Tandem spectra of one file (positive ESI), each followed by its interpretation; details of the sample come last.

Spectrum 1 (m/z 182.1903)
55.055 (7%) "C4H7+"
72.938 (3%)
83.086 (20%) "C6H11+ loss of C6H13N"
95.086 (2%) "C7H11+ loss of C5H13N"
99.044 (5%)
100.112 (24%) "C6H14N+ loss of C6H10"
113.964 (11%)
123.081 (3%)
125.060 (2%)
131.974 (3%)
137.096 (2%)
139.982 (2%)
159.969 (3%)
182.190 (100%) "C12H24N+ precursor"
ID: Composition C12H24N+; not identified further. Likely class: Organonitrogen compounds. Retention 2.6 min.

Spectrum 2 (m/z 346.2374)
57.071 (11%) "C4H9+"
58.066 (16%) "C3H8N+"
74.097 (100%) "C4H12N+"
85.065 (9%) "C5H9O+"
95.086 (9%) "C7H11+"
107.086 (11%) "C8H11+"
131.086 (10%)
147.081 (14%)
149.097 (10%) "C10H13O+"
167.107 (16%) "C10H15O2+"
173.133 (20%)
269.189 (16%)
287.200 (33%) "C19H27O2+ loss of C2H5NO"
346.238 (72%) "C21H32NO3+ precursor"
ID: Composition C21H32NO3+; not identified further. Retention 2.6 min.

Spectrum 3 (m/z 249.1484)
59.050 (100%) "C3H7O+"
81.070 (19%) "C6H9+"
93.070 (29%) "C7H9+"
99.044 (22%) "C5H7O2+"
105.070 (19%) "C8H9+"
107.086 (23%) "C8H11+"
109.065 (22%) "C7H9O+"
119.086 (18%) "C9H11+"
123.081 (21%) "C8H11O+"
131.085 (18%)
133.101 (26%)
145.101 (22%)
173.096 (19%) "C12H13O+ loss of C3H8O2"
191.106 (22%) "C12H15O2+ loss of C3H6O"
ID: Composition C15H21O3+; not identified further. Retention 2.7 min.

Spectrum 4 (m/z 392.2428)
58.066 (19%)
60.045 (15%)
74.097 (78%)
107.086 (23%) "C8H11+"
131.086 (15%)
147.081 (47%)
251.179 (51%) "C19H23+"
269.190 (49%) "C19H25O+"
287.200 (19%)
297.184 (26%)
315.195 (72%)
316.195 (19%)
374.231 (16%)
392.244 (100%) "C22H34NO5+ precursor"
ID: Composition C22H34NO5+; not identified further. Retention 2.7 min.

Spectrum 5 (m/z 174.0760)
57.034 (100%) "C3H5O+"
86.061 (13%) "C4H8NO+ loss of C3H4O3"
104.071 (32%) "C4H10NO2+ loss of C3H2O2"
119.085 (15%)
128.071 (21%) "C6H10NO2+ loss of CH2O2"
131.085 (16%)
132.066 (15%) "C5H10NO3+ loss of C2H2O"
132.081 (27%)
146.081 (42%) "C6H12NO3+ loss of CO"
148.097 (58%)
149.096 (14%)
151.938 (15%)
158.082 (21%)
174.076 (50%) "C7H12NO4+ precursor"
ID: Composition C7H12NO4+; not identified further. Retention 2.7 min.

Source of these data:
Source given for the study: environmental samples
MS platform: Q Exactive HF
Preparation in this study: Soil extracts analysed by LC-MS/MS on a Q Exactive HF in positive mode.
Material: forest soil
Setting: forest
Method: positive mode LC-MS/MS, Q Exactive HF
Title: Tuebingen Forest Soil Meta-Metabolome
MassIVE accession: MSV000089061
